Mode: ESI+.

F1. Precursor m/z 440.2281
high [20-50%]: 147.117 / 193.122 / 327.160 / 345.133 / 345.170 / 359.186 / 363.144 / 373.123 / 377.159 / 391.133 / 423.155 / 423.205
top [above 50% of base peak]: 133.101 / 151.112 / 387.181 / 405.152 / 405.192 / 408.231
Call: Ion C22H34NO8+, likely [M+NH4]+ of C22H30O8; structure open. RT 403 s.
Peaks:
- 405.192 = C22H29O7+ (loss of H2O + NH3)
- 387.181 = C22H27O6+ (loss of 2 H2O + NH3)
- 377.159 = C20H25O7+ (loss of C2H9NO)
- 363.144 = C19H23O7+ (loss of C3H11NO)
- 359.186 = C21H27O5+ (loss of CH7NO3)
- 345.170 = C20H25O5+ (loss of C2H9NO3)
- 345.133 = C19H21O6+ (loss of C3H13NO2)
- 327.160 = C20H23O4+
- 193.122 = C12H17O2+
- 151.112 = C10H15O+
- 147.117 = C11H15+

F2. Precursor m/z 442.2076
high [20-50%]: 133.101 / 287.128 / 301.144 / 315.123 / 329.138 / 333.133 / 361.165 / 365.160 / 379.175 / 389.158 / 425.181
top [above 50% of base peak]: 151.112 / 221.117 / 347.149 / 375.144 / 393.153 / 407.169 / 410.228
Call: Ion C21H32NO9+, likely [M+NH4]+ of C21H28O9; structure open. RT 404 s.
Peaks:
- 425.181 = C21H29O9+ (loss of NH3)
- 407.169 = C21H27O8+ (loss of H2O + NH3)
- 379.175 = C20H27O7+ (loss of CH5NO2)
- 375.144 = C20H23O7+ (loss of CH9NO2)
- 365.160 = C19H25O7+ (loss of C2H7NO2)
- 361.165 = C20H25O6+ (loss of CH7NO3)
- 347.149 = C19H23O6+ (loss of C2H9NO3)
- 333.133 = C18H21O6+
- 329.138 = C19H21O5+
- 315.123 = C18H19O5+
- 301.144 = C18H21O4+
- 221.117 = C13H17O3+
- 151.112 = C10H15O+

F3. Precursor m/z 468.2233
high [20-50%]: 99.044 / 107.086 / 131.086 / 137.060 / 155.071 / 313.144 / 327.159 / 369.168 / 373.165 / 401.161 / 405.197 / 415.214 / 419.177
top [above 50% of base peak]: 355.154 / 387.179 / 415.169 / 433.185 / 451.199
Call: Ion C23H34NO9+, likely [M+NH4]+ of C23H30O9; structure open. RT 404 s.
Peaks:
- 433.185 = C23H29O8+ (loss of H2O + NH3)
- 401.161 = C22H25O7+ (loss of CH9NO2)
- 373.165 = C21H25O6+ (loss of C2H9NO3)
- 355.154 = C21H23O5+
- 327.159 = C20H23O4+
- 155.071 = C8H11O3+
- 137.060 = C8H9O2+
- 131.086 = C10H11+
- 107.086 = C8H11+
- 99.044 = C5H7O2+

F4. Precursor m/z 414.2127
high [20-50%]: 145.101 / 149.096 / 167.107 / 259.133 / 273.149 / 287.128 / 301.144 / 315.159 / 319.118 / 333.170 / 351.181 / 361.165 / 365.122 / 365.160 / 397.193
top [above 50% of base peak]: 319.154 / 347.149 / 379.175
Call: Ion C20H32NO8+, likely [M+NH4]+ of C20H28O8; structure open. RT 405 s.
Peaks:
- 379.175 = C20H27O7+ (loss of H2O + NH3)
- 365.160 = C19H25O7+ (loss of CH7NO)
- 361.165 = C20H25O6+ (loss of 2 H2O + NH3)
- 351.181 = C19H27O6+ (loss of CH5NO2)
- 347.149 = C19H23O6+ (loss of CH9NO2)
- 333.170 = C19H25O5+ (loss of CH7NO3)
- 319.154 = C18H23O5+ (loss of C2H9NO3)
- 319.118 = C17H19O6+ (loss of C3H13NO2)
- 315.159 = C19H23O4+ (loss of CH9NO4)
- 301.144 = C18H21O4+
- 287.128 = C17H19O4+
- 273.149 = C17H21O3+
- 167.107 = C10H15O2+
- 149.096 = C10H13O+

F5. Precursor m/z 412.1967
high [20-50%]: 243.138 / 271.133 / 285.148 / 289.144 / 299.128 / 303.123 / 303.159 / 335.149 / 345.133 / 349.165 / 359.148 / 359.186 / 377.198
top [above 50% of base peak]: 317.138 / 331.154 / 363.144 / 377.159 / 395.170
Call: Ion C20H30NO8+, likely [M+NH4]+ of C20H26O8; structure open. RT 405 s.
Peaks:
- 395.170 = C20H27O8+ (loss of NH3)
- 377.159 = C20H25O7+ (loss of H2O + NH3)
- 363.144 = C19H23O7+ (loss of CH7NO)
- 359.148 = C20H23O6+ (loss of 2 H2O + NH3)
- 349.165 = C19H25O6+ (loss of CH5NO2)
- 345.133 = C19H21O6+ (loss of CH9NO2)
- 335.149 = C18H23O6+ (loss of C2H7NO2)
- 331.154 = C19H23O5+ (loss of CH7NO3)
- 317.138 = C18H21O5+ (loss of C2H9NO3)
- 303.159 = C18H23O4+
- 303.123 = C17H19O5+
- 299.128 = C18H19O4+
- 289.144 = C17H21O4+
- 285.148 = C18H21O3+
- 271.133 = C17H19O3+
- 243.138 = C16H19O2+

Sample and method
Source given for the study: Ocean Environmental Samples
Instrument: Q Exactive
Run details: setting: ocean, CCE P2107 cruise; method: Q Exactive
Data set: 220420 CCEP2107JA EnvMetabOrbi
